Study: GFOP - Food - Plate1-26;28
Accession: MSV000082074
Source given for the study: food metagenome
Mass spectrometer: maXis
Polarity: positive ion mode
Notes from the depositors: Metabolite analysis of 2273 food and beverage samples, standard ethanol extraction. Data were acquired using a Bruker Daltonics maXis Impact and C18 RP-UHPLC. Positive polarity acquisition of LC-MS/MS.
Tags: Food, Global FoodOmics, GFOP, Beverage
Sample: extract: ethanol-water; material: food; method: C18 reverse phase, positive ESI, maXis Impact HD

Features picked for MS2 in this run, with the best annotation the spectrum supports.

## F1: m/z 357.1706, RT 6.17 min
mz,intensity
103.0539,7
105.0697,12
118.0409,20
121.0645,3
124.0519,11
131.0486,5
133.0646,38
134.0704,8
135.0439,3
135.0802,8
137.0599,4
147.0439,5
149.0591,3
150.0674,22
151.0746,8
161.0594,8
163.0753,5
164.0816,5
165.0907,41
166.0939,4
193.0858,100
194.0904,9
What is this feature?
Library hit: 4-[2-(2,6-dimethoxy-4-prop-2-enylphenoxy)-1-hydroxypropyl]-2-methoxyphenol; C21H26O6; [M+H-H2O]+; C=CCc1cc(OC)c(OC(C)C(O)c2ccc(O)c(OC)c2)c(OC)c1.
Peak assignments: 103.0539: C8H7+; 105.0697: C8H9+; 118.0409: C8H6O+•; 121.0645: C8H9O+; 124.0519: C7H8O2+•; 131.0486: C9H7O+; 133.0646: C9H9O+; 135.0439: C8H7O2+; 135.0802: C9H11O+; 137.0599: C8H9O2+; 147.0439: C9H7O2+; 149.0591: C9H9O2+; 150.0674: C9H10O2+•; 151.0746: C9H11O2+; 161.0594: C10H9O2+; 163.0753: C10H11O2+; 165.0907: C10H13O2+; 193.0858: C11H13O3+

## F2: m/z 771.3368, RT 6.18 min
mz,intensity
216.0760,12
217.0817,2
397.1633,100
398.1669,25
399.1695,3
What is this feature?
Composition C42H52NaO12+; not identified further. (p = 0.94).
Peak assignments: 216.0760: C11H13NaO3+•

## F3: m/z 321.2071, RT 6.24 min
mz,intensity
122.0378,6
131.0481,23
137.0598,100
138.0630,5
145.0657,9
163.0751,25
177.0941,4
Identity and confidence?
Composition C19H29O4+; not identified further. (p = 1.00).
Peak assignments: 137.0598: C8H9O2+; 145.0657: C10H9O+; 163.0751: C10H11O2+

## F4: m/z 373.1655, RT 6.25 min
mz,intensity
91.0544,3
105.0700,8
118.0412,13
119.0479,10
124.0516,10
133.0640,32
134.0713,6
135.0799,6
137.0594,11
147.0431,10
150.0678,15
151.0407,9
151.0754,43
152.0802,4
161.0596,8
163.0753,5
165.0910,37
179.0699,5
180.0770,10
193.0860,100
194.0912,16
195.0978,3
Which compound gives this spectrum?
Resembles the [M+H-H2O]+ spectrum of 2-(4-Allyl-2,6-dimethoxyphenoxy)-1-(3,4,5-trimethoxyphenyl)-1-propanol (C=CCc1cc(OC)c(OC(C)C(O)c2cc(OC)c(OC)c(OC)c2)c(OC)c1, m/z 401.1959); the precursor differs by -C2H4. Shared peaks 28, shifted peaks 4. Ion formula C21H25O6+. The scaffold is a hypothesis.
Peak assignments: 91.0544: C7H7+; 105.0700: C8H9+; 118.0412: C8H6O+•; 133.0640: C9H9O+; 135.0799: C9H11O+; 137.0594: C8H9O2+; 150.0678: C9H10O2+•; 151.0754: C9H11O2+; 161.0596: C10H9O2+; 163.0753: C10H11O2+; 165.0910: C10H13O2+; 179.0699: C10H11O3+; 193.0860: C11H13O3+

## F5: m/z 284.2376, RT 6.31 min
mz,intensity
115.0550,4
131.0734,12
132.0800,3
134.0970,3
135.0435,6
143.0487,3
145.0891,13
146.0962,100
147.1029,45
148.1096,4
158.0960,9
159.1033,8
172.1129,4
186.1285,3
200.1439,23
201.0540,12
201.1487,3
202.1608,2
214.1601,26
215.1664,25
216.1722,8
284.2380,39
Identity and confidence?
Composition C20H30N+; not identified further. (p = 0.96).
Peak assignments: 115.0550: C9H7+; 131.0734: C9H9N+•; 145.0891: C10H11N+•; 146.0962: C10H12N+; 158.0960: C11H12N+; 172.1129: C12H14N+; 200.1439: C14H18N+; 215.1664: C15H21N+•; 284.2380: precursor

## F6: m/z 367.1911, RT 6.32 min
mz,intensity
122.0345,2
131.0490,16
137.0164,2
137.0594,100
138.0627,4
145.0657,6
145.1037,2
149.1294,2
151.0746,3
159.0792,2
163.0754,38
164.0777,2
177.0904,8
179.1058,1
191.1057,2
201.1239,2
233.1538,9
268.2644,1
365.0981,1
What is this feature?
Composition C23H27O4+; not identified further. (p = 0.93).
Peak assignments: 131.0490: C9H7O+; 137.0594: C8H9O2+; 145.0657: C10H9O+; 163.0754: C10H11O2+; 177.0904: C11H13O2+; 233.1538: C15H21O2+

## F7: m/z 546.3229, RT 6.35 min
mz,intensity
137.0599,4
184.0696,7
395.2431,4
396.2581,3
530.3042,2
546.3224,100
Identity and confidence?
Unassigned.

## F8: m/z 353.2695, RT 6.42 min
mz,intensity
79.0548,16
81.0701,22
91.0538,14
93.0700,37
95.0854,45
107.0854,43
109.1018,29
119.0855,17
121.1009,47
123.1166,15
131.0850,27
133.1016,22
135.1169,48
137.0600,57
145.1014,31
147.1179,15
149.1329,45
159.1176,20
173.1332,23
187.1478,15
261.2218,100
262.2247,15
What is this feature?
Composition C21H37O4+; not identified further. (p = 1.00).
Peak assignments: 79.0548: C6H7+; 81.0701: C6H9+; 91.0538: C7H7+; 93.0700: C7H9+; 95.0854: C7H11+; 107.0854: C8H11+; 109.1018: C8H13+; 119.0855: C9H11+; 121.1009: C9H13+; 123.1166: C9H15+; 131.0850: C10H11+; 133.1016: C10H13+; 135.1169: C10H15+; 137.0600: C8H9O2+; 145.1014: C11H13+; 149.1329: C11H17+; 159.1176: C12H15+; 173.1332: C13H17+; 187.1478: C14H19+; 261.2218: C18H29O+
